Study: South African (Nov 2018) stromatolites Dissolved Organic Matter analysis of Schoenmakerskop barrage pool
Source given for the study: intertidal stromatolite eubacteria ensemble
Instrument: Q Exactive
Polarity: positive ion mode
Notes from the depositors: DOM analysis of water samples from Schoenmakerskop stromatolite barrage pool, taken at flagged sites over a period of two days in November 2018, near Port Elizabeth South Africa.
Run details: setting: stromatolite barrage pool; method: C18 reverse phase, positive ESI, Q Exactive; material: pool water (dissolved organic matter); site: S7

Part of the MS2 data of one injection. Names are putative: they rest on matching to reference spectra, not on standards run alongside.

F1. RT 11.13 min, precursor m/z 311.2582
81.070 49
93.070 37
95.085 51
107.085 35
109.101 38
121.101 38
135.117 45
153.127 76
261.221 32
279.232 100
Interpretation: The ion is C19H35O3+. Possibly formed in the source.
Peaks: 279.232: C18H31O2+ | 261.221: C18H29O+ | 153.127: C10H17O+ | 135.117: C10H15+ | 109.101: C8H13+ | 107.085: C8H11+ | 95.085: C7H11+ | 93.070: C7H9+ | 81.070: C6H9+

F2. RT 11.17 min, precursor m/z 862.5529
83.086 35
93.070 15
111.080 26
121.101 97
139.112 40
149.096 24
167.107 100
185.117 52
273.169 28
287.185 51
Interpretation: The ion is C44H80NO15+.
Peaks: 287.185: C15H27O5+ | 273.169: C14H25O5+ | 185.117: C10H17O3+ | 167.107: C10H15O2+ | 149.096: C10H13O+ | 139.112: C9H15O+ | 111.080: C7H11O+ | 93.070: C7H9+ | 83.086: C6H11+

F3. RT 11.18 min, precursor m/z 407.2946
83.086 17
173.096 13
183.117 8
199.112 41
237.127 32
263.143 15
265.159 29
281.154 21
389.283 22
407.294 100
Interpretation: The ion is C28H39O2+.
Peaks: 407.294: C28H39O2+ (precursor) | 389.283: C28H37O+ | 281.154: C19H21O2+ | 265.159: C19H21O+ | 263.143: C19H19O+ | 237.127: C17H17O+ | 199.112: C14H15O+ | 183.117: C14H15+ | 173.096: C12H13O+ | 83.086: C6H11+

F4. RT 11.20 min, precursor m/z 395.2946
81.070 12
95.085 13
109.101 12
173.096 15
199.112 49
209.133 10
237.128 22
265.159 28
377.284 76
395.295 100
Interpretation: The ion is C27H39O2+. Class: Steroids and steroid derivatives.
Possible structures for C27H42O4 [M+H-2H2O]+ (probability): 3beta,5alpha,9alpha-trihydroxycholesta-7,14-dien-6-one, CC(C)CCCC(C)C1CC=C2C3=CC(=O)C4(O)CC(O)CCC4(C)C3(O)CCC21C 12% | CC(C)CCCC(C)C1CCC2(O)C3=CC(=O)C4(O)CC(O)CCC4(C)C3=CCC12C (in silico) 5% | something else 83%
Peaks: 395.295: C27H39O2+ (precursor) | 377.284: C27H37O+ | 265.159: C19H21O+ | 237.128: C17H17O+ | 209.133: C16H17+ | 199.112: C14H15O+ | 173.096: C12H13O+ | 109.101: C8H13+ | 95.085: C7H11+ | 81.070: C6H9+

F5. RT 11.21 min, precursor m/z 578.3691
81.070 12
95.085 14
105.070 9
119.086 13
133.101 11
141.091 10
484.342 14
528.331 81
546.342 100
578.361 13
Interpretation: The ion is C32H52NO8+.
Peaks: 546.342: C31H48NO7+ | 528.331: C31H46NO6+ | 484.342: C30H46NO4+ | 141.091: C8H13O2+ | 119.086: C9H11+ | 105.070: C8H9+ | 95.085: C7H11+ | 81.070: C6H9+

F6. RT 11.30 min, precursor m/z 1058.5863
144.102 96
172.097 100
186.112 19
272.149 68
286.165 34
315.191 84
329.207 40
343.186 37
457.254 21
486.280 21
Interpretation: Ion C49H84N7O18+, likely [M+NH4]+ of C49H80N6O18; structure open. Class: Peptidomimetics.
Peaks: 343.186: C16H27N2O6+ | 329.207: C16H29N2O5+ | 315.191: C15H27N2O5+ | 286.165: C14H24NO5+ | 272.149: C13H22NO5+ | 186.112: C9H16NO3+ | 172.097: C8H14NO3+ | 144.102: C7H14NO2+

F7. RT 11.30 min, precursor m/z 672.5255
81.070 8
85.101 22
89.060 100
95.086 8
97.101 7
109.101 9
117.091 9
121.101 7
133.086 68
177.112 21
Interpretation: Ion C34H74NO11+, likely [M+NH4]+ of C34H70O11; structure open. Class: Organooxygen compounds.
Possible structures for C34H70O11 [M+NH4]+ (probability): CCCCCCCCCCCCCCOCCOCCOCCOCCOCCOCCOCCOCCOCCOCCO 50% | something else 50%
Peaks: 177.112: C8H17O4+ | 117.091: C6H13O2+ | 109.101: C8H13+ | 97.101: C7H13+ | 95.086: C7H11+ | 89.060: C4H9O2+ | 85.101: C6H13+ | 81.070: C6H9+

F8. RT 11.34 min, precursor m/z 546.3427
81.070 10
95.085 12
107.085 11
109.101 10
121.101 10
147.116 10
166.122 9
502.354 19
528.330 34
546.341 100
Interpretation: The ion is C31H48NO7+.
Peaks: 546.341: C31H48NO7+ (precursor) | 528.330: C31H46NO6+ | 166.122: C10H16NO+ | 147.116: C11H15+ | 109.101: C8H13+ | 107.085: C8H11+ | 95.085: C7H11+ | 81.070: C6H9+

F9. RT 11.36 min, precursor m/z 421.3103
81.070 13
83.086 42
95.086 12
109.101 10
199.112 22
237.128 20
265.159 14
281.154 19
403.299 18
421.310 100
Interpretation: The ion is C29H41O2+.
Peaks: 421.310: C29H41O2+ (precursor) | 403.299: C29H39O+ | 281.154: C19H21O2+ | 265.159: C19H21O+ | 237.128: C17H17O+ | 199.112: C14H15O+ | 109.101: C8H13+ | 95.086: C7H11+ | 83.086: C6H11+ | 81.070: C6H9+

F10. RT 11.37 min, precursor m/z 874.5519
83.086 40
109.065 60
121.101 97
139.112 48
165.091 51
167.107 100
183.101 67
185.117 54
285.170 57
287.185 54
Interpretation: Ion C45H80NO15+, likely [M+NH4]+ of C45H76O15; structure open.
Peaks: 287.185: C15H27O5+ | 285.170: C15H25O5+ | 185.117: C10H17O3+ | 183.101: C10H15O3+ | 167.107: C10H15O2+ | 165.091: C10H13O2+ | 139.112: C9H15O+ | 109.065: C7H9O+ | 83.086: C6H11+

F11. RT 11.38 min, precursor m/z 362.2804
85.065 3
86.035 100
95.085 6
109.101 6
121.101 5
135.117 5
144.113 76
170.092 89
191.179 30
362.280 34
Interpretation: Ion C21H36N3O2+, likely [M+H]+ of C21H35N3O2; structure open.
Peaks: 362.280: C21H36N3O2+ (precursor) | 191.179: C14H23+ | 170.092: C7H12N3O2+ | 144.113: C6H14N3O+ | 135.117: C10H15+ | 109.101: C8H13+ | 95.085: C7H11+

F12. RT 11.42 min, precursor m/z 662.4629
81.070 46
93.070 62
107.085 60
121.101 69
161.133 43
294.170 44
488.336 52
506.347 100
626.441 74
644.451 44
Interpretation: The ion is C38H64NO8+.
Peaks: 644.451: C38H62NO7+ | 626.441: C38H60NO6+ | 506.347: C29H48NO6+ | 488.336: C29H46NO5+ | 294.170: C16H24NO4+ | 161.133: C12H17+ | 107.085: C8H11+ | 93.070: C7H9+ | 81.070: C6H9+

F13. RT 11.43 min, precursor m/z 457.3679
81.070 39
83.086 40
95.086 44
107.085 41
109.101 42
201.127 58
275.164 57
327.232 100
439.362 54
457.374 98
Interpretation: No annotation.

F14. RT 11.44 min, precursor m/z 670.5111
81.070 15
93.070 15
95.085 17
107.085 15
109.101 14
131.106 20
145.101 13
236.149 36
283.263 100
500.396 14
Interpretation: The ion is C34H72NO11+.
Peaks: 283.263: C18H35O2+ | 236.149: C10H22NO5+ | 131.106: C7H15O2+ | 109.101: C8H13+ | 107.085: C8H11+ | 95.085: C7H11+ | 93.070: C7H9+ | 81.070: C6H9+

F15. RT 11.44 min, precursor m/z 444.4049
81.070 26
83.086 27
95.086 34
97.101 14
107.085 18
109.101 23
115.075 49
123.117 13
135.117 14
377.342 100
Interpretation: Ion C26H54NO4+, likely [M+NH4]+ of C26H50O4; structure open.
Peaks: 377.342: C25H45O2+ | 135.117: C10H15+ | 123.117: C9H15+ | 115.075: C6H11O2+ | 109.101: C8H13+ | 107.085: C8H11+ | 97.101: C7H13+ | 95.086: C7H11+ | 83.086: C6H11+ | 81.070: C6H9+

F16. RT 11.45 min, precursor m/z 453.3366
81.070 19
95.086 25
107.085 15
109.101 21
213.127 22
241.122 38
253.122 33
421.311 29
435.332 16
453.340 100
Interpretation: No confident match or formula.

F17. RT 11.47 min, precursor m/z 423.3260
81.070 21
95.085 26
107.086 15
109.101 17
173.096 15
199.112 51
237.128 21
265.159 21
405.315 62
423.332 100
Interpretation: No annotation.

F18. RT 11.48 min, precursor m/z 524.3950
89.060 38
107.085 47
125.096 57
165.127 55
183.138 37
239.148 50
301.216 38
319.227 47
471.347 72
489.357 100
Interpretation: Ion formula probably C30H54NO6+.
Peaks: 489.357: C30H49O5+ | 471.347: C30H47O4+ | 319.227: C20H31O3+ | 239.148: C10H23O6+ | 183.138: C11H19O2+ | 165.127: C11H17O+ | 125.096: C8H13O+ | 107.085: C8H11+

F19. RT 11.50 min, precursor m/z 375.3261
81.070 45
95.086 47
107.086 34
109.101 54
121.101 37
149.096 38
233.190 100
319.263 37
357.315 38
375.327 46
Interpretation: The ion is C25H43O2+.
Peaks: 375.327: C25H43O2+ (precursor) | 357.315: C25H41O+ | 319.263: C21H35O2+ | 233.190: C16H25O+ | 149.096: C10H13O+ | 109.101: C8H13+ | 107.086: C8H11+ | 95.086: C7H11+ | 81.070: C6H9+

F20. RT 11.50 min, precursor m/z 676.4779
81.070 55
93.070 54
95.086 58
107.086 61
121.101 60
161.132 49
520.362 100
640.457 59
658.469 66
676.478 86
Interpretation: Ion formula probably C39H66NO8+.
Peaks: 676.478: C39H66NO8+ (precursor) | 658.469: C39H64NO7+ | 640.457: C39H62NO6+ | 520.362: C30H50NO6+ | 161.132: C12H17+ | 107.086: C8H11+ | 95.086: C7H11+ | 93.070: C7H9+ | 81.070: C6H9+

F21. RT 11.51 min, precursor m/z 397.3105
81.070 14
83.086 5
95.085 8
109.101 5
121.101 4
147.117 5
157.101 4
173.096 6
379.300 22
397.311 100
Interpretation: The ion is C27H41O2+. Class: Steroids and steroid derivatives.
Peaks: 397.311: C27H41O2+ (precursor) | 379.300: C27H39O+ | 173.096: C12H13O+ | 157.101: C12H13+ | 147.117: C11H15+ | 109.101: C8H13+ | 95.085: C7H11+ | 83.086: C6H11+ | 81.070: C6H9+

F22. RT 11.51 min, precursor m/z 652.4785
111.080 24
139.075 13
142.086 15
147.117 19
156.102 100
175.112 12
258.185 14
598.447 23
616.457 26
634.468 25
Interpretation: The ion is C37H66NO8+.
Peaks: 634.468: C37H64NO7+ | 616.457: C37H62NO6+ | 598.447: C37H60NO5+ | 258.185: C17H24NO+ | 175.112: C12H15O+ | 156.102: C8H14NO2+ | 147.117: C11H15+ | 142.086: C7H12NO2+ | 139.075: C8H11O2+ | 111.080: C7H11O+

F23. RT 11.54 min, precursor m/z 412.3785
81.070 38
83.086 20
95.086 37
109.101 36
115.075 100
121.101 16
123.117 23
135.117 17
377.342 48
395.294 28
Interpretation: Ion C25H50NO3+, likely [M+NH4]+ of C25H46O3; structure open.
Peaks: 377.342: C25H45O2+ | 135.117: C10H15+ | 123.117: C9H15+ | 115.075: C6H11O2+ | 109.101: C8H13+ | 95.086: C7H11+ | 83.086: C6H11+ | 81.070: C6H9+

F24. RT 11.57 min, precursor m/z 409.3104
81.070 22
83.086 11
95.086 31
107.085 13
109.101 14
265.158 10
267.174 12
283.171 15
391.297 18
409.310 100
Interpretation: The ion is C28H41O2+. Class: Steroids and steroid derivatives.
Peaks: 409.310: C28H41O2+ (precursor) | 267.174: C19H23O+ | 265.158: C19H21O+ | 109.101: C8H13+ | 107.085: C8H11+ | 95.086: C7H11+ | 83.086: C6H11+ | 81.070: C6H9+

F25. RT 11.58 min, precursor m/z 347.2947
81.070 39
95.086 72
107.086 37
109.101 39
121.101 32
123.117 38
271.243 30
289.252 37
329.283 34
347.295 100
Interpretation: The ion is C23H39O2+.
Peaks: 347.295: C23H39O2+ (precursor) | 329.283: C23H37O+ | 289.252: C20H33O+ | 123.117: C9H15+ | 109.101: C8H13+ | 107.086: C8H11+ | 95.086: C7H11+ | 81.070: C6H9+

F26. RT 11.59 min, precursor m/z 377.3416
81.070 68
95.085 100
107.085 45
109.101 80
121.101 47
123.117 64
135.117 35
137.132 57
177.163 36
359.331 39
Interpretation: The ion is C25H45O2+.
Peaks: 359.331: C25H43O+ | 177.163: C13H21+ | 137.132: C10H17+ | 135.117: C10H15+ | 123.117: C9H15+ | 109.101: C8H13+ | 107.085: C8H11+ | 95.085: C7H11+ | 81.070: C6H9+

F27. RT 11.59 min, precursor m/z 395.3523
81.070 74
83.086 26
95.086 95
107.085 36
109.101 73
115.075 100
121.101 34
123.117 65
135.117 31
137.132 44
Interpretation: Ion formula probably C25H47O3+.
Peaks: 137.132: C10H17+ | 135.117: C10H15+ | 123.117: C9H15+ | 115.075: C6H11O2+ | 109.101: C8H13+ | 107.085: C8H11+ | 95.086: C7H11+ | 83.086: C6H11+ | 81.070: C6H9+

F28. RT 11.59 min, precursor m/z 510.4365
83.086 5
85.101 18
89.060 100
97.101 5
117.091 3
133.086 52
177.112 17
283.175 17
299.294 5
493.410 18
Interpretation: Ion C27H60NO7+, likely [M+NH4]+ of C27H56O7; structure open.
Possible structures for C27H56O7 [M+NH4]+ (probability): CCCCCCCCCCCCCCCOCCOCCOCCOCCOCCOCCO 50% | something else 50%
Peaks: 493.410: C27H57O7+ | 283.175: C12H27O7+ | 97.101: C7H13+ | 85.101: C6H13+ | 83.086: C6H11+

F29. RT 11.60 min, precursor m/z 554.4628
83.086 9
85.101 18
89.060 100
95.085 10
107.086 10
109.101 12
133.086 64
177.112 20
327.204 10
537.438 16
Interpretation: Ion C29H64NO8+, likely [M+NH4]+ of C29H60O8; structure open. Class: Organooxygen compounds.
Possible structures for C29H60O8 [M+NH4]+ (probability): CCCCCCCCCCCCCCCOCCOCCOCCOCCOCCOCCOCCO 48% | something else 52%
Peaks: 537.438: C29H61O8+ | 109.101: C8H13+ | 107.086: C8H11+ | 95.085: C7H11+ | 85.101: C6H13+ | 83.086: C6H11+

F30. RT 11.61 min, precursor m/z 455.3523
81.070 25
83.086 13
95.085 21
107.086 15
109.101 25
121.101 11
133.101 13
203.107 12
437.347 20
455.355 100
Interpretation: Level 3: C30H46O3 | [M+H]+ | CC(=CCCC(C)C1CCC2(C)C3=CCC4C(C)(C)C(=O)CCC4(C)C3CCC12C)C(=O)O or isomer. Class: Lipids and lipid-like molecules / Prenol lipids.
Peaks: 455.355: C30H47O3+ (precursor) | 109.101: C8H13+ | 107.086: C8H11+ | 95.085: C7H11+ | 83.086: C6H11+ | 81.070: C6H9+

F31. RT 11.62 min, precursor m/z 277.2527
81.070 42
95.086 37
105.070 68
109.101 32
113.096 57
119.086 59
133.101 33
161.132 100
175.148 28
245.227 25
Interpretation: The ion is C19H33O+.
Peaks: 245.227: C18H29+ | 175.148: C13H19+ | 161.132: C12H17+ | 119.086: C9H11+ | 113.096: C7H13O+ | 109.101: C8H13+ | 105.070: C8H9+ | 95.086: C7H11+ | 81.070: C6H9+

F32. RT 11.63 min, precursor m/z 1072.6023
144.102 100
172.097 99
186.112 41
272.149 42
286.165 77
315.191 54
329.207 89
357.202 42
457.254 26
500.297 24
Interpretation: Ion C50H86N7O18+, likely [M+NH4]+ of C50H82N6O18; structure open. Class: Peptidomimetics.
Peaks: 357.202: C17H29N2O6+ | 329.207: C16H29N2O5+ | 315.191: C15H27N2O5+ | 286.165: C14H24NO5+ | 272.149: C13H22NO5+ | 186.112: C9H16NO3+ | 172.097: C8H14NO3+ | 144.102: C7H14NO2+

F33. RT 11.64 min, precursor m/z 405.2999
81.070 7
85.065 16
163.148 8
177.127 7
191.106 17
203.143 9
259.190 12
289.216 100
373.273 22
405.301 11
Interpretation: The ion is C25H41O4+.
Peaks: 405.301: C25H41O4+ (precursor) | 373.273: C24H37O3+ | 289.216: C19H29O2+ | 259.190: C14H27O4+ | 203.143: C14H19O+ | 191.106: C12H15O2+ | 177.127: C12H17O+ | 163.148: C12H19+ | 85.065: C5H9O+ | 81.070: C6H9+

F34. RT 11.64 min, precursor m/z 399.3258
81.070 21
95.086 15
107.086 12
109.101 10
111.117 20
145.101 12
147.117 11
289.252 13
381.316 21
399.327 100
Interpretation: The ion is C27H43O2+.
Peaks: 399.327: C27H43O2+ (precursor) | 381.316: C27H41O+ | 289.252: C20H33O+ | 147.117: C11H15+ | 111.117: C8H15+ | 109.101: C8H13+ | 107.086: C8H11+ | 95.086: C7H11+ | 81.070: C6H9+

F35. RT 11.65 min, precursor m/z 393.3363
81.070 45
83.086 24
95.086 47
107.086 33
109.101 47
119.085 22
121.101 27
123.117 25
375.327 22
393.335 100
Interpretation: The ion is C25H45O3+.
Peaks: 393.335: C25H45O3+ (precursor) | 123.117: C9H15+ | 119.085: C9H11+ | 109.101: C8H13+ | 107.086: C8H11+ | 95.086: C7H11+ | 83.086: C6H11+ | 81.070: C6H9+

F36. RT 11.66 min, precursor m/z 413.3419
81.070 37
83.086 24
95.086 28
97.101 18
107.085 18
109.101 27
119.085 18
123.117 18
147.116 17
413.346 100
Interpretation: Unassigned.

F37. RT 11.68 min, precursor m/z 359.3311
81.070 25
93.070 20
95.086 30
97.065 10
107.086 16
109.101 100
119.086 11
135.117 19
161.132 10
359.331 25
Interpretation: The ion is C25H43O+.
Peaks: 359.331: C25H43O+ (precursor) | 161.132: C12H17+ | 135.117: C10H15+ | 119.086: C9H11+ | 109.101: C8H13+ | 107.086: C8H11+ | 97.065: C6H9O+ | 95.086: C7H11+ | 93.070: C7H9+ | 81.070: C6H9+

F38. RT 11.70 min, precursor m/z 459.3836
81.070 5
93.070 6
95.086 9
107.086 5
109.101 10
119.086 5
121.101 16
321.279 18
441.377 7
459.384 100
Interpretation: The ion is C30H51O3+.
Peaks: 459.384: C30H51O3+ (precursor) | 321.279: C21H37O2+ | 119.086: C9H11+ | 109.101: C8H13+ | 107.086: C8H11+ | 95.086: C7H11+ | 93.070: C7H9+ | 81.070: C6H9+
